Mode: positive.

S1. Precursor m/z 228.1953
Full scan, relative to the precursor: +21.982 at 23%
strong (>30%): 55.054 [C4H7+ (C9H19NO2 lost)] 67.054 [C5H7+ (C8H19NO2 lost)] 81.070 [C6H9+ (C7H17NO2 lost)] 83.085 [C6H11+ (C7H15NO2 lost)] 95.085 [C7H11+ (C6H15NO2 lost)] 109.101 [C8H13+ (C5H13NO2 lost)]
medium (5-30%): 59.934 74.907 108.860
What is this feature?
The ion is C13H26NO2+. Confidence 1.00. Observed at 16.2 min. Collision energy 50.

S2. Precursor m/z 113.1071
strong (>30%): 113.107 [precursor]
medium (5-30%): 70.065 [C4H8N+ (C2H5N lost)] 71.073 96.081 [C6H10N+ (NH3 lost)]
Which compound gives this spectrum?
C6H13N2+; most likely C6H12N2 as [M+H]+. No structure assigned. Confidence 0.90. Observed at 16.2 min. Collision energy 50.

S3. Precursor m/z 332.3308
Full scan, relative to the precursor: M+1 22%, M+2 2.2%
strong (>30%): 58.065 [C3H8N+] 91.054 [C7H7+] 332.331 [precursor]
medium (5-30%): 240.269 [C16H34N+ (C7H8 lost)]
Which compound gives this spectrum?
[M]+ of C23H42N: Benzyl-dimethyl-tetradecylammonium, CCCCCCCCCCCCCC[N+](C)(C)Cc1ccccc1, or an isomer much like it. Class: Benzene and substituted derivatives. Confidence 0.96. Observed at 15.7 min. Collision energy 50.
Ranked candidates for C23H42N [M]+: Benzyl-dimethyl-tetradecylammonium, CCCCCCCCCCCCCC[N+](C)(C)Cc1ccccc1, p=96% | something else, p=4%

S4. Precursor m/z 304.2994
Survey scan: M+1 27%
strong (>30%): 58.065 [C3H8N+] 91.054 [C7H7+] 304.300 [precursor]
medium (5-30%): 212.237 [C14H30N+ (C7H8 lost)]
weak (<5%): 96.954
Best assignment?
The ion is C21H38N+. Confidence 1.00. Observed at 15.8 min. Collision energy 50.

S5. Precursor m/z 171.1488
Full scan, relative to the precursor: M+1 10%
strong (>30%): 46.065 [C2H8N+ (C7H11NO lost)] 55.054 [C4H7+ (C5H12N2O lost)] 72.044 [C3H6NO+ (C6H13N lost)] 89.071 [C3H9N2O+ (C6H10 lost)] 171.149 [precursor]
medium (5-30%): 88.944
Best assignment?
C9H19N2O+; most likely C9H18N2O as [M+H]+. No structure assigned. Class: Organic carbonic acids and derivatives. Confidence 0.99. Observed at 16.2 min. Collision energy 50.
Ranked candidates for C9H18N2O [M+H]+: 3-Cyclohexyl-1,1-dimethylurea, CN(C)C(=O)NC1CCCCC1, p=31% | something else, p=69%

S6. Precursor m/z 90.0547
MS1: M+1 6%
strong (>30%): 44.049 [C2H6N+ (CH2O2 lost)]
medium (5-30%): 72.081 80.974 83.986 90.055 [precursor]
Annotation?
The ion is C3H8NO2+. Confidence 1.00. Observed at 16.0 min. Collision energy 50.
Ranked candidates for C3H7NO2 [M+H]+: Alanine, CC(N)C(=O)O, p=7% | Sarcosine, CNCC(=O)O, p=4% | beta-Alanine, NCCC(=O)O, p=3% | something else, p=86%

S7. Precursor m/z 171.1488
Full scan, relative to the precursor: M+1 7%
strong (>30%): 46.065 [C2H8N+ (C7H11NO lost)] 72.045 [C3H6NO+ (C6H13N lost)] 83.086 [C6H11+ from *C1CCCCC1] 89.071 [C3H9N2O+ (C6H10 lost)] 171.151 [precursor]
medium (5-30%): 43.018 [C2H3O+ (C7H16N2 lost)] 55.054 [C4H7+ (C5H12N2O lost)]
Annotation?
Best structure, with high confidence: 3-Cyclohexyl-1,1-dimethylurea, CN(C)C(=O)NC1CCCCC1 (C9H18N2O, [M+H]+). Class: Organic carbonic acids and derivatives. Confidence 0.92. Observed at 16.0 min. Collision energy 50.
Ranked candidates for C9H18N2O [M+H]+: 3-Cyclohexyl-1,1-dimethylurea, CN(C)C(=O)NC1CCCCC1, p=92% | something else, p=8%

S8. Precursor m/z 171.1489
strong (>30%): 46.065 [C2H8N+ (C7H11NO lost)] 55.054 [C4H7+ (C5H12N2O lost)] 72.045 [C3H6NO+ (C6H13N lost)] 89.071 [C3H9N2O+ (C6H10 lost)] 171.150 [precursor]
medium (5-30%): 52.046 70.016 95.000 136.087
Best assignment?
C9H19N2O+; most likely C9H18N2O as [M+H]+. No structure assigned. Class: Organic carbonic acids and derivatives. Confidence 0.97. Observed at 15.7 min. Collision energy 50.
Ranked candidates for C9H18N2O [M+H]+: 3-Cyclohexyl-1,1-dimethylurea, CN(C)C(=O)NC1CCCCC1, p=30% | something else, p=70%

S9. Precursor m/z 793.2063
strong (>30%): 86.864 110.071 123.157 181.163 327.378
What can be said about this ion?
Unassigned. Observed at 16.2 min. Collision energy 50.

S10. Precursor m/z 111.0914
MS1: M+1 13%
strong (>30%): 111.091 [precursor]
medium (5-30%): 70.065 [C4H8N+ (C2H3N lost)]
weak (<5%): 44.906 71.015 86.946
Best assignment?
The ion is C6H11N2+. Confidence 0.99. Observed at 15.9 min. Collision energy 50.

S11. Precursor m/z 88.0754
strong (>30%): 70.065 [C4H8N+ (H2O lost)] 88.076 [precursor]
medium (5-30%): 43.018 [C2H3O+ (C2H7N lost)] 71.049 [C4H7O+ (NH3 lost)]
Best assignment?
C4H10NO+; most likely C4H9NO as [M+H]+. No structure assigned. Confidence 0.95. Observed at 16.2 min. Collision energy 50.
Ranked candidates for C4H9NO [M+H]+: 3-aminobutan-2-one, CC(=O)C(C)N, p=23% | 4-iminobutan-2-ol, CC(O)CC=N, p=3% | something else, p=74%

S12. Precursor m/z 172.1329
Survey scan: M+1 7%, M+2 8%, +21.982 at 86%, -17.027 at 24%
strong (>30%): 67.054 [C5H7+ (C4H11NO2 lost)] 109.102 [C8H13+ (CH5NO2 lost)]
medium (5-30%): 81.961 154.003
What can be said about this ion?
The ion is C9H18NO2+. Confidence 0.99. Observed at 16.1 min. Collision energy 50.

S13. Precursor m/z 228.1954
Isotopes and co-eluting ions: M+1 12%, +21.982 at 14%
strong (>30%): 55.054 [C4H7+ (C9H19NO2 lost)] 67.054 [C5H7+ (C8H19NO2 lost)] 81.070 [C6H9+ (C7H17NO2 lost)] 95.085 [C7H11+ (C6H15NO2 lost)]
medium (5-30%): 93.977 116.935 120.997
What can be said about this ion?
The ion is C13H26NO2+. Confidence 1.00. Observed at 16.0 min. Collision energy 50.

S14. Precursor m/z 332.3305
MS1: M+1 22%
strong (>30%): 58.065 [C3H8N+] 91.054 [C7H7+] 332.331 [precursor]
medium (5-30%): 240.269 [C16H34N+ (C7H8 lost)]
Identity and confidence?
[M]+ of C23H42N: Benzyl-dimethyl-tetradecylammonium, CCCCCCCCCCCCCC[N+](C)(C)Cc1ccccc1, or an isomer much like it. Class: Benzene and substituted derivatives. Confidence 0.96. Observed at 16.1 min. Collision energy 50.
Ranked candidates for C23H42N [M]+: Benzyl-dimethyl-tetradecylammonium, CCCCCCCCCCCCCC[N+](C)(C)Cc1ccccc1, p=96% | something else, p=4%

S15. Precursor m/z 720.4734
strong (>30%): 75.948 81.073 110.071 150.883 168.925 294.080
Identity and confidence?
No confident match or formula. Observed at 16.0 min. Collision energy 50.

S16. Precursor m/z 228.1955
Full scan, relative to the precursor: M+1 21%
strong (>30%): 55.054 [C4H7+ (C9H19NO2 lost)] 67.054 [C5H7+ (C8H19NO2 lost)] 81.070 [C6H9+ (C7H17NO2 lost)] 83.085 [C6H11+ (C7H15NO2 lost)] 95.086 [C7H11+ (C6H15NO2 lost)] 109.101 [C8H13+ (C5H13NO2 lost)] 221.750
What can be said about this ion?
The ion is C13H26NO2+. Confidence 1.00. Observed at 15.8 min. Collision energy 50.

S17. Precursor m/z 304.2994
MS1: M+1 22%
strong (>30%): 58.065 [C3H8N+] 91.054 [C7H7+] 304.300 [precursor]
medium (5-30%): 212.238 [C14H30N+ (C7H8 lost)]
weak (<5%): 130.939 157.882
Annotation?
[M]+ of C21H38N: Benzododecinium, CCCCCCCCCCCC[N+](C)(C)Cc1ccccc1, or an isomer much like it. Class: Benzene and substituted derivatives. Confidence 0.97. Observed at 15.8 min. Collision energy 50.
Ranked candidates for C21H38N [M]+: Benzododecinium, CCCCCCCCCCCC[N+](C)(C)Cc1ccccc1, p=97% | something else, p=3%

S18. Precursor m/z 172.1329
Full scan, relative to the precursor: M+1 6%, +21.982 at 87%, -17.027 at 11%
strong (>30%): 53.989 67.054 [C5H7+ (C4H11NO2 lost)] 71.060 109.101 [C8H13+ (CH5NO2 lost)] 157.070
medium (5-30%): 81.070 [C6H9+ (C3H9NO2 lost)]
Which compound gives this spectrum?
The ion is C9H18NO2+. Confidence 0.99. Observed at 15.9 min. Collision energy 50.

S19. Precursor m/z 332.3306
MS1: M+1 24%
strong (>30%): 58.065 [C3H8N+] 91.054 [C7H7+] 332.331 [precursor]
medium (5-30%): 240.268 [C16H34N+ (C7H8 lost)]
Identity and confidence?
[M]+ of C23H42N: Benzyl-dimethyl-tetradecylammonium, CCCCCCCCCCCCCC[N+](C)(C)Cc1ccccc1, or an isomer much like it. Class: Benzene and substituted derivatives. Confidence 0.96. Observed at 16.0 min. Collision energy 50.
Ranked candidates for C23H42N [M]+: Benzyl-dimethyl-tetradecylammonium, CCCCCCCCCCCCCC[N+](C)(C)Cc1ccccc1, p=96% | something else, p=4%

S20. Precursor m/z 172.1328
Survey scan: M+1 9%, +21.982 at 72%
strong (>30%): 67.054 [C5H7+ (C4H11NO2 lost)] 72.910 109.101 [C8H13+ (CH5NO2 lost)] 131.941 144.088
What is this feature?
The ion is C9H18NO2+. Confidence 0.99. Observed at 16.2 min. Collision energy 50.

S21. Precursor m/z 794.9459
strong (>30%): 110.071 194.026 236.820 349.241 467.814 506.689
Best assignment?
Unknown. Observed at 15.9 min. Collision energy 50.

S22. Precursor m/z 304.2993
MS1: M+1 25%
strong (>30%): 58.065 [C3H8N+] 91.054 [C7H7+] 304.300 [precursor]
medium (5-30%): 212.237 [C14H30N+ (C7H8 lost)]
weak (<5%): 215.069 288.055
Which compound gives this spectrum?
[M]+ of C21H38N: Benzododecinium, CCCCCCCCCCCC[N+](C)(C)Cc1ccccc1, or an isomer much like it. Class: Benzene and substituted derivatives. Confidence 0.97. Observed at 15.9 min. Collision energy 50.
Ranked candidates for C21H38N [M]+: Benzododecinium, CCCCCCCCCCCC[N+](C)(C)Cc1ccccc1, p=97% | something else, p=3%

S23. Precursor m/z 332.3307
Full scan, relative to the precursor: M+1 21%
strong (>30%): 58.065 [C3H8N+] 91.054 [C7H7+] 332.331 [precursor]
medium (5-30%): 240.269 [C16H34N+ (C7H8 lost)]
What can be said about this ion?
[M]+ of C23H42N: Benzyl-dimethyl-tetradecylammonium, CCCCCCCCCCCCCC[N+](C)(C)Cc1ccccc1, or an isomer much like it. Class: Benzene and substituted derivatives. Confidence 0.96. Observed at 15.8 min. Collision energy 50.
Ranked candidates for C23H42N [M]+: Benzyl-dimethyl-tetradecylammonium, CCCCCCCCCCCCCC[N+](C)(C)Cc1ccccc1, p=96% | something else, p=4%

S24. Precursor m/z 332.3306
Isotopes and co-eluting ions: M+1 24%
strong (>30%): 58.065 [C3H8N+] 91.054 [C7H7+] 332.330 [precursor]
medium (5-30%): 240.268 [C16H34N+ (C7H8 lost)]
Identity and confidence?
The ion is C23H42N+. Class: Benzene and substituted derivatives. Confidence 1.00. Observed at 16.3 min. Collision energy 50.

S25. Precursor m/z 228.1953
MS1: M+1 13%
strong (>30%): 55.054 [C4H7+ (C9H19NO2 lost)] 67.054 [C5H7+ (C8H19NO2 lost)] 81.070 [C6H9+ (C7H17NO2 lost)] 83.086 [C6H11+ (C7H15NO2 lost)] 93.070 [C7H9+ (C6H17NO2 lost)] 95.086 [C7H11+ (C6H15NO2 lost)] 109.101 [C8H13+ (C5H13NO2 lost)] 200.971
Identity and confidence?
The ion is C13H26NO2+. Confidence 1.00. Observed at 16.2 min. Collision energy 50.

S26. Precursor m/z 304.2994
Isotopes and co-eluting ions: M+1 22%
strong (>30%): 58.065 [C3H8N+] 91.054 [C7H7+] 304.300 [precursor]
medium (5-30%): 212.237 [C14H30N+ (C7H8 lost)]
weak (<5%): 102.038
What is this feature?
The ion is C21H38N+. Class: Benzene and substituted derivatives. Confidence 1.00. Observed at 16.1 min. Collision energy 50.

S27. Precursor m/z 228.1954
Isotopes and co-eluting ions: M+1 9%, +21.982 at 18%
strong (>30%): 55.054 [C4H7+ (C9H19NO2 lost)] 67.054 [C5H7+ (C8H19NO2 lost)] 69.070 [C5H9+ (C8H17NO2 lost)] 81.070 [C6H9+ (C7H17NO2 lost)] 83.086 [C6H11+ (C7H15NO2 lost)] 95.086 [C7H11+ (C6H15NO2 lost)]
medium (5-30%): 109.101 [C8H13+ (C5H13NO2 lost)]
Best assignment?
The ion is C13H26NO2+. Confidence 1.00. Observed at 16.1 min. Collision energy 50.

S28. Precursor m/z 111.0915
strong (>30%): 111.092 [precursor]
medium (5-30%): 70.065 [C4H8N+ (C2H3N lost)]
weak (<5%): 43.054 [C3H7+ (C3H4N2 lost)] 44.054
Identity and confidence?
The ion is C6H11N2+. Confidence 0.99. Observed at 15.8 min. Collision energy 50.

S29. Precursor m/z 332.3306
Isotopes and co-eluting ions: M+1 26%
strong (>30%): 58.065 [C3H8N+] 91.054 [C7H7+] 332.331 [precursor]
medium (5-30%): 240.268 [C16H34N+ (C7H8 lost)]
What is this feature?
[M]+ of C23H42N: Benzyl-dimethyl-tetradecylammonium, CCCCCCCCCCCCCC[N+](C)(C)Cc1ccccc1, or an isomer much like it. Class: Benzene and substituted derivatives. Confidence 0.97. Observed at 16.0 min. Collision energy 50.
Ranked candidates for C23H42N [M]+: Benzyl-dimethyl-tetradecylammonium, CCCCCCCCCCCCCC[N+](C)(C)Cc1ccccc1, p=97% | something else, p=3%

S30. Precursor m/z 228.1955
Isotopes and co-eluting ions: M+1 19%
strong (>30%): 67.054 [C5H7+ (C8H19NO2 lost)] 81.070 [C6H9+ (C7H17NO2 lost)] 83.086 [C6H11+ (C7H15NO2 lost)] 95.086 [C7H11+ (C6H15NO2 lost)] 109.101 [C8H13+ (C5H13NO2 lost)] 175.148 [C13H19+ (2 H2O + NH3 lost)]
What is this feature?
The ion is C13H26NO2+. Confidence 1.00. Observed at 15.9 min. Collision energy 50.

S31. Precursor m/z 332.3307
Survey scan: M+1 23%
strong (>30%): 58.065 [C3H8N+] 91.054 [C7H7+] 332.330 [precursor]
medium (5-30%): 240.268 [C16H34N+ (C7H8 lost)]
Which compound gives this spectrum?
[M]+ of C23H42N: Benzyl-dimethyl-tetradecylammonium, CCCCCCCCCCCCCC[N+](C)(C)Cc1ccccc1, or an isomer much like it. Class: Benzene and substituted derivatives. Confidence 0.96. Observed at 15.9 min. Collision energy 50.
Ranked candidates for C23H42N [M]+: Benzyl-dimethyl-tetradecylammonium, CCCCCCCCCCCCCC[N+](C)(C)Cc1ccccc1, p=96% | something else, p=4%

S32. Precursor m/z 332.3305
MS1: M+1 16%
strong (>30%): 58.065 [C3H8N+] 91.054 [C7H7+] 332.331 [precursor]
medium (5-30%): 240.269 [C16H34N+ (C7H8 lost)]
What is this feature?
[M]+ of C23H42N: Benzyl-dimethyl-tetradecylammonium, CCCCCCCCCCCCCC[N+](C)(C)Cc1ccccc1, or an isomer much like it. Class: Benzene and substituted derivatives. Confidence 0.97. Observed at 16.2 min. Collision energy 50.
Ranked candidates for C23H42N [M]+: Benzyl-dimethyl-tetradecylammonium, CCCCCCCCCCCCCC[N+](C)(C)Cc1ccccc1, p=97% | something else, p=3%

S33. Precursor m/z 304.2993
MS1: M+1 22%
strong (>30%): 58.065 [C3H8N+] 91.054 [C7H7+] 304.300 [precursor]
medium (5-30%): 212.237 [C14H30N+ (C7H8 lost)]
weak (<5%): 65.952 93.085 135.869
What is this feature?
The ion is C21H38N+. Class: Benzene and substituted derivatives. Confidence 1.00. Observed at 16.2 min. Collision energy 50.

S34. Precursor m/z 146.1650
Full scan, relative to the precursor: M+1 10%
strong (>30%): 72.081 [C4H10N+ from *CCCCN]
medium (5-30%): 58.065 [C3H8N+ (C4H12N2 lost)] 75.092 [C3H11N2+ (C4H9N lost)] 112.112 129.138 [C7H17N2+ (NH3 lost)] 146.165 [precursor]
weak (<5%): 84.081
Identity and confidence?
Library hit: spermidine; C7H19N3; [M+H]+; NCCCCNCCCN. Belongs to Organic nitrogen compounds > Organonitrogen compounds. Observed at 15.8 min. Collision energy 50.

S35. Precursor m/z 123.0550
strong (>30%): 123.055 [precursor]
medium (5-30%): 76.094 80.049 [C5H6N+ (HNCO lost)]
weak (<5%): 96.044 [C5H6NO+ (HCN lost)] 104.900
Best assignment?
C6H7N2O+; most likely C6H6N2O as [M+H]+. No structure assigned. Confidence 0.98. Observed at 16.0 min. Collision energy 50.
Ranked candidates for C6H6N2O [M+H]+: Nicotinamide, NC(=O)c1cccnc1, p=30% | Isonicotinamide, NC(=O)c1ccncc1, p=28% | something else, p=42%

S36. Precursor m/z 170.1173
strong (>30%): 55.054 [C4H7+ (C5H9NO2 lost)] 83.086 [C6H11+ (C3H5NO2 lost)] 97.101 [C7H13+ (C2H3NO2 lost)] 103.103
medium (5-30%): 135.956
Annotation?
The ion is C9H16NO2+. Confidence 1.00. Observed at 15.7 min. Collision energy 50.

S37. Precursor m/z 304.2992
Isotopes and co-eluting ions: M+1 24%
strong (>30%): 58.065 [C3H8N+] 91.054 [C7H7+] 304.300 [precursor]
medium (5-30%): 212.237 [C14H30N+ (C7H8 lost)]
Annotation?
[M]+ of C21H38N: Benzododecinium, CCCCCCCCCCCC[N+](C)(C)Cc1ccccc1, or an isomer much like it. Class: Benzene and substituted derivatives. Confidence 0.97. Observed at 16.2 min. Collision energy 50.
Ranked candidates for C21H38N [M]+: Benzododecinium, CCCCCCCCCCCC[N+](C)(C)Cc1ccccc1, p=97% | something else, p=3%

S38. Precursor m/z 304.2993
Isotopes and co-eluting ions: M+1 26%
strong (>30%): 58.065 [C3H8N+] 91.054 [C7H7+] 304.300 [precursor]
medium (5-30%): 69.907 212.237 [C14H30N+ (C7H8 lost)]
weak (<5%): 288.035
What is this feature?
[M]+ of C21H38N: Benzododecinium, CCCCCCCCCCCC[N+](C)(C)Cc1ccccc1, or an isomer much like it. Confidence 0.97. Observed at 16.0 min. Collision energy 50.
Ranked candidates for C21H38N [M]+: Benzododecinium, CCCCCCCCCCCC[N+](C)(C)Cc1ccccc1, p=97% | something else, p=3%

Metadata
Organism: Homo sapiens (uninfected)
Instrument: Thermo Orbitrap Exploris 240
Material: red blood cells
Health: uninfected
Dose: 41 µM
Time: 12 h
Sample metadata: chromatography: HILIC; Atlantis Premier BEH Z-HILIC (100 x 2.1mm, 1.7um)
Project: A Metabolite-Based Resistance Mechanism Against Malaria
